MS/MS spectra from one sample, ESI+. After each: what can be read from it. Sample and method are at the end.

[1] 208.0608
above 33% of base peak: 144.044 [C9H6NO+ (loss of CH2O2 + H2O)]	162.055 [C9H8NO2+ (loss of CH2O2)]
8-33%: 116.050 [C8H6N+ (loss of C2H4O4)]	134.060 [C8H8NO+ (loss of C2H2O3)]	163.059
below 8%: 117.055	145.046	148.038 [C8H6NO2+ (loss of C2H4O2)]
Interpretation: Likely formula C10H9NO4 ([M+H]+, ion C10H10NO4+). Likely class: Indoles and derivatives. (p = 0.98). Retention time: 120 s.
Candidates for C10H9NO4 [M+H]+, with the chance of each: 2-(7-hydroxy-2-oxo-1,3-dihydroindol-3-yl)acetic acid, O=C(O)CC1C(=O)Nc2c(O)cccc21, p=0.14 | 2-(6-hydroxy-2-oxo-1,3-dihydroindol-3-yl)acetic acid, O=C(O)CC1C(=O)Nc2cc(O)ccc21, p=0.05 | 2-(5-hydroxy-2-oxo-1,3-dihydroindol-3-yl)acetic acid, O=C(O)CC1C(=O)Nc2ccc(O)cc21 (in silico), p=0.03 | other, p=0.78

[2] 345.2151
above 33% of base peak: 127.087 [C6H11N2O+]	141.102 [C7H13N2O+]	155.117 [C8H15N2O+ (loss of C7H14N2O4)]	183.113 [C9H15N2O2+ (loss of C6H14N2O3)]	186.124 [C8H16N3O2+ (loss of C7H13NO3)]	200.140 [C9H18N3O2+ (loss of C6H11NO3)]	343.190
8-33%: 98.026	152.071 [C8H10NO2+ (loss of C7H19N3O3)]	169.098 [C8H13N2O2+ (loss of C7H16N2O3)]
Interpretation: Likely formula C15H28N4O5 ([M+H]+, ion C15H29N4O5+). (p = 0.94). Retention time: 145 s.

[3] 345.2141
above 33% of base peak: 141.103 [C7H13N2O+]	155.118 [C8H15N2O+ (loss of C7H14N2O4)]	169.097 [C8H13N2O2+ (loss of C7H16N2O3)]	186.124 [C8H16N3O2+ (loss of C7H13NO3)]	200.140 [C9H18N3O2+ (loss of C6H11NO3)]	343.193
8-33%: 138.091 [C8H12NO+]	166.086 [C9H12NO2+ (loss of C6H17N3O3)]	183.115 [C9H15N2O2+ (loss of C6H14N2O3)]	201.120
Interpretation: Likely formula C15H28N4O5 ([M+H]+, ion C15H29N4O5+). (p = 0.94). Retention time: 146 s.

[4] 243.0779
above 33% of base peak: 197.072 [C12H9N2O+ (loss of CH2O2)]	215.082 [C12H11N2O2+ (loss of CO)]
8-33%: 170.060 [C11H8NO+ (loss of C2H3NO2)]	198.074	216.085
below 8%: 142.065 [C10H8N+ (loss of C3H3NO3)]	169.077 [C11H9N2+ (loss of C2H2O3)]	179.060 [C12H7N2+ (loss of CH2O2 + H2O)]	225.066 [C13H9N2O2+ (loss of H2O)]	243.080 [C13H11N2O3+ (precursor)]
Interpretation: Likely formula C13H10N2O3 ([M+H]+, ion C13H11N2O3+). (p = 1.00). Retention time: 153 s.
Candidates for C13H10N2O3 [M+H]+, with the chance of each: Cc1nc(C(=O)O)cc2c1[nH]c1ccc(O)cc12 (in silico), p=0.08 | 5-(6-hydroxy-1H-indol-3-yl)-1H-pyrrole-2-carboxylic acid, O=C(O)c1ccc(-c2c[nH]c3cc(O)ccc23)[nH]1, p=0.04 | Cc1nc(C(=O)O)cc2c1[nH]c1cc(O)ccc12 (in silico), p=0.03 | 5-(4-hydroxy-1H-indol-3-yl)-1H-pyrrole-2-carboxylic acid, O=C(O)c1ccc(-c2c[nH]c3cccc(O)c23)[nH]1, p=0.03 | other, p=0.82

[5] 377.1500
above 33% of base peak: 243.090 [C12H11N4O2+ (loss of C5H10O4)]
8-33%: 172.088 [C10H10N3+]	244.092	377.149 [C17H21N4O6+ (precursor)]
below 8%: 198.066 [C11H8N3O+ (loss of C6H13NO5)]	200.082 [C11H10N3O+ (loss of C6H11NO5)]	216.078 [C11H10N3O2+ (loss of C6H11NO4)]	261.125 [C14H17N2O3+ (loss of C3H4N2O3)]	279.136	359.138 [C17H19N4O5+ (loss of H2O)]
Interpretation: [M+H]+ of C17H20N4O6: Riboflavin, Cc1cc2nc3c(=O)[nH]c(=O)nc-3n(CC(O)C(O)C(O)CO)c2cc1C. Likely class: Pteridines and derivatives. (p = 0.93). Retention time: 195 s.
Candidates for C17H20N4O6 [M+H]+, with the chance of each: Riboflavin, Cc1cc2nc3c(=O)[nH]c(=O)nc-3n(CC(O)C(O)C(O)CO)c2cc1C, p=0.93 | other, p=0.07

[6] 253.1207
above 33% of base peak: 147.093 [C9H11N2+ (loss of C3H6O4)]	161.109 [C10H13N2+ (loss of C2H4O4)]	207.115 [C11H15N2O2+ (loss of CH2O2)]	235.111 [C12H15N2O3+ (loss of H2O)]
8-33%: 145.077 [C9H9N2+ (loss of C3H8O4)]	162.114	175.089 [C10H11N2O+ (loss of C2H6O3)]	189.104 [C11H13N2O+ (loss of CH2O2 + H2O)]	217.099 [C12H13N2O2+ (loss of 2 H2O)]	236.115
Interpretation: Likely formula C12H16N2O4 ([M+H]+, ion C12H17N2O4+). Likely class: Diazines. (p = 0.99). Retention time: 221 s.
Candidates for C12H16N2O4 [M+H]+, with the chance of each: 3-ethyl-2,5-pyrazinedipropanoic acid, CCc1nc(CCC(=O)O)cnc1CCC(=O)O, p=0.43 | Cc1nc(CCC(=O)O)c(C)nc1CCC(=O)O, p=0.11 | O=C(O)CCCc1cnc(CCCC(=O)O)cn1 (in silico), p=0.03 | other, p=0.43

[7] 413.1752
above 33% of base peak: 190.088 [C11H12NO2+]	291.100
8-33%: 133.065 [C9H9O+]	144.082 [C10H10N+]	146.097 [C10H12N+]	191.089	217.098 [C12H13N2O2+ (loss of C10H12O4)]	235.109 [C12H15N2O3+ (loss of C10H10O3)]	245.093 [C13H13N2O3+ (loss of C9H12O3)]	292.102
Interpretation: Likely formula C22H24N2O6 ([M+H]+, ion C22H25N2O6+). Likely class: Carboxylic acids and derivatives. (p = 0.92). Retention time: 225 s.
Candidates for C22H24N2O6 [M+H]+, with the chance of each: O=C(O)CN1C(=O)C(NC(CC(O)c2ccccc2)C(=O)O)CCc2ccccc21 (in silico), p=0.21 | other, p=0.79

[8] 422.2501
above 33% of base peak: 130.067 [C9H8N+]	168.104 [C9H14NO2+]
8-33%: 131.070	180.104 [C10H14NO2+]
below 8%: 108.082 [C7H10N+]	150.093 [C9H12NO+]	169.107	181.108	293.190
Interpretation: Likely formula C25H31N3O3 ([M+H]+, ion C25H32N3O3+). (p = 0.90). Retention time: 422 s.

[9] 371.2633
above 33% of base peak: 145.103 [C11H13+]	147.118 [C11H15+]	199.150 [C15H19+ (loss of C9H16O3)]	325.255 [C23H33O+ (loss of CH2O2)]
8-33%: 105.072 [C8H9+]	119.087 [C9H11+]	161.133 [C12H17+]	197.134 [C15H17+ (loss of C9H18O3)]	211.149 [C16H19+ (loss of C8H16O3)]	213.165 [C16H21+ (loss of C8H14O3)]
Interpretation: Ion formula C24H35O3+; adduct and structure open. Likely class: Steroids and steroid derivatives. (p = 1.00). Retention time: 479 s.
Candidates for C24H34O3 [M+H]+, with the chance of each: CC(CCC(=O)O)C1CCC2C3C=CC4C=CCCC4(C)C3CC(=O)C12C (in silico), p=0.10 | 3-Oxo-5beta-chola-8(14),11-dien-24-oic Acid, CC(CCC(=O)O)C1CCC2=C3CCC4CC(=O)CCC4(C)C3C=CC21C, p=0.04 | other, p=0.86

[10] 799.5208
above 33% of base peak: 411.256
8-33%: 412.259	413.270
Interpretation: Ion formula C48H72NaO8+; adduct and structure open. Likely class: Steroids and steroid derivatives. (p = 0.99). Retention time: 480 s.

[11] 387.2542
above 33% of base peak: 145.103 [C11H13+]	147.117 [C11H15+]	199.150 [C15H19+ (loss of C9H16O4)]	307.245 [C23H31+ (loss of CH4O4)]	325.254 [C23H33O+ (loss of CH2O3)]	371.262	387.253 [C24H35O4+ (precursor)]
8-33%: 133.103 [C10H13+]	159.118 [C12H15+]	161.133 [C12H17+]
Interpretation: Ion formula C24H35O4+; adduct and structure open. Likely class: Steroids and steroid derivatives. (p = 0.99). Retention time: 495 s.

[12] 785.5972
above 33% of base peak: 357.281 [C24H37O2+]
8-33%: 339.270 [C24H35O+]	355.265 [C24H35O2+]	358.284	373.276 [C24H37O3+]
below 8%: 195.139 [C12H19O2+]	221.154	337.256	356.268	359.287
Interpretation: Ion formula C48H81O8+; adduct and structure open. Likely class: Steroids and steroid derivatives. (p = 1.00). Retention time: 509 s.
Candidates for C24H40O4 [2M+H]+, with the chance of each: Deoxycholic acid, CC(CCC(=O)O)C1CCC2C3CCC4CC(O)CCC4(C)C3CC(O)C12C, p=0.30 | ChenoDeoxyCholic acid, CC(CCC(=O)O)C1CCC2C3C(O)CC4CC(O)CCC4(C)C3CCC12C, p=0.13 | Hyodeoxycholic acid, CC(CCC(=O)O)C1CCC2C3CC(O)C4CC(O)CCC4(C)C3CCC12C, p=0.05 | CC(CCC(=O)O)C1CCC2C3CCC4CC(O)CCC4(C)C3C(O)CC12C, p=0.04 | 1beta,3alpha-Dihydroxy-5beta-cholan-24-oic Acid, CC(CCC(=O)O)C1CCC2C3CCC4CC(O)CC(O)C4(C)C3CCC12C, p=0.03 | other, p=0.45

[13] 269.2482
above 33% of base peak: 95.085 [C7H11+ (loss of C10H22O2)]	109.102 [C8H13+ (loss of C9H20O2)]	121.102 [C9H13+ (loss of C8H20O2)]	135.116 [C10H15+ (loss of C7H18O2)]
8-33%: 92.061	105.070 [C8H9+ (loss of C9H24O2)]	107.086 [C8H11+ (loss of C9H22O2)]	108.091	133.102 [C10H13+ (loss of C7H20O2)]	149.130
Interpretation: Ion formula C17H33O2+; adduct and structure open. (p = 1.00). Retention time: 546 s.

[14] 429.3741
above 33% of base peak: 149.096 [C10H13O+]	189.127 [C13H17O+]
8-33%: 121.102 [C9H13+]	150.100	174.104	175.112 [C12H15O+]	190.132	203.144 [C14H19O+]
below 8%: 109.101 [C8H13+]	123.117 [C9H15+]
Interpretation: Ion formula C29H49O2+; adduct and structure open. Likely class: Prenol lipids. (p = 1.00). Retention time: 551 s.
Candidates for C29H48O2 [M+H]+, with the chance of each: CC(C)=CCCC(C)CCCC(C)CCCC1(C)CCc2c(C)c(O)c(C)c(C)c2O1, p=0.09 | Cc1cc(C)c2c(c1C)OC(C)(CCCC(C)CCCC(C)CCCC1(C)CO1)CC2 (in silico), p=0.06 | Cc1cc(C)c2c(c1C)OC(C)(CCCC(C)CCCC(C)CCCC(C)C=O)CC2 (in silico), p=0.04 | other, p=0.81

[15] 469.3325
above 33% of base peak: 147.116 [C11H15+]	161.133 [C12H17+]	173.133 [C13H17+]	177.165 [C13H21+]	187.150 [C14H19+]	188.151	189.129 [C13H17O+]	189.162 [C14H21+]	201.162 [C15H21+]	219.174 [C15H23O+]
Interpretation: Ion formula C30H45O4+; adduct and structure open. Likely class: Prenol lipids. (p = 0.94). Retention time: 566 s.

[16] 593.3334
above 33% of base peak: 180.102 [C10H14NO2+]	301.155
8-33%: 299.138	302.158
below 8%: 181.105
Interpretation: Ion formula C33H45N4O6+; adduct and structure open. Likely class: Tetrapyrroles and derivatives. (p = 1.00). Retention time: 575 s.

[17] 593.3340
above 33% of base peak: 180.101 [C10H14NO2+]	301.155
8-33%: 302.157
below 8%: 181.105
Interpretation: Ion formula C33H45N4O6+; adduct and structure open. Likely class: Tetrapyrroles and derivatives. (p = 1.00). Retention time: 579 s.

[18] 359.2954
above 33% of base peak: 95.086 [C7H11+]	107.086 [C8H11+]	109.101 [C8H13+]	121.102 [C9H13+]	135.117 [C10H15+]	149.132 [C11H17+]	163.148 [C12H19+ (loss of C12H20O2)]	359.294 [C24H39O2+ (precursor)]
8-33%: 147.116 [C11H15+]	177.164 [C13H21+ (loss of C11H18O2)]
Interpretation: Ion formula C24H39O2+; adduct and structure open. Likely class: Steroids and steroid derivatives. Possibly formed in the source. (p = 1.00). Retention time: 599 s.

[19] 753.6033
above 33% of base peak: 359.296 [C24H39O2+]
8-33%: 149.132 [C11H17+]	163.148 [C12H19+]	195.137 [C12H19O2+]	249.185 [C16H25O2+]	323.272 [C24H35+]	341.283 [C24H37O+]	360.298
below 8%: 135.117 [C10H15+]	263.200 [C17H27O2+]
Interpretation: Ion formula C48H81O6+; adduct and structure open. Likely class: Steroids and steroid derivatives. (p = 1.00). Retention time: 599 s.

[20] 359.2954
above 33% of base peak: 107.086 [C8H11+]	109.101 [C8H13+]	121.101 [C9H13+]	135.117 [C10H15+]	149.132 [C11H17+]	163.147 [C12H19+ (loss of C12H20O2)]	359.293 [C24H39O2+ (precursor)]
8-33%: 95.086 [C7H11+]	133.100 [C10H13+]	195.137 [C12H19O2+ (loss of C12H20)]
Interpretation: Ion formula C24H39O2+; adduct and structure open. Likely class: Steroids and steroid derivatives. Possibly formed in the source. (p = 1.00). Retention time: 600 s.

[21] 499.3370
above 33% of base peak: 499.338 [C29H48NaO5+ (precursor)]
8-33%: 335.254 [C19H36NaO3+ (loss of C10H12O2)]	481.326 [C29H46NaO4+ (loss of H2O)]	482.330
below 8%: 187.073 [C10H12NaO2+]	317.244 [C19H34NaO2+ (loss of C10H14O3)]	336.256	480.318	483.329	497.351
Interpretation: Likely formula C29H48O5 ([M+Na]+, ion C29H48NaO5+). Likely class: Prenol lipids. (p = 0.96). Retention time: 619 s.
Candidates for C29H48O5 [M+Na]+, with the chance of each: CC1=C(C)C(=O)C(CCC(C)(O)CCCC(C)CCCC(C)CCCC(C)C(=O)O)=C(C)C1=O, p=0.20 | Cc1c(C)c2c(c(C)c1O)CCC(C)(CCCC(C)CCCC(C)(O)CCCC(C)C(=O)O)O2 (in silico), p=0.14 | other, p=0.66

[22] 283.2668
above 33% of base peak: 93.070 [C7H9+ (loss of C11H26O2)]	95.085 [C7H11+ (loss of C11H24O2)]	97.065 [C6H9O+ (loss of C12H26O)]	107.086 [C8H11+ (loss of C10H24O2)]	109.101 [C8H13+ (loss of C10H22O2)]	121.101 [C9H13+ (loss of C9H22O2)]	135.116 [C10H15+ (loss of C8H20O2)]	149.132 [C11H17+ (loss of C7H18O2)]	163.147	177.162
Interpretation: Ion formula C18H35O2+; adduct and structure open. Another ion of the same compound would help confirm this. (p = 0.98). Retention time: 621 s.

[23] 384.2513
above 33% of base peak: 135.043 [C8H7O2+]
8-33%: 103.053 [C8H7+]	131.048 [C9H7O+]	136.045	161.058	173.057	187.071	384.250 [C24H34NO3+ (precursor)]
below 8%: 147.115	183.079 [C13H11O+]
Interpretation: Ion formula C24H34NO3+; adduct and structure open. Likely class: Benzodioxoles. (p = 1.00). Retention time: 659 s.

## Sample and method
Species: Homo sapiens
Instrument: maXis
Study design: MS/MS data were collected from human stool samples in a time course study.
Material: stool
Method: maXis instrument, MS/MS
Data set: Human Stool Study from Human Stool
Accession: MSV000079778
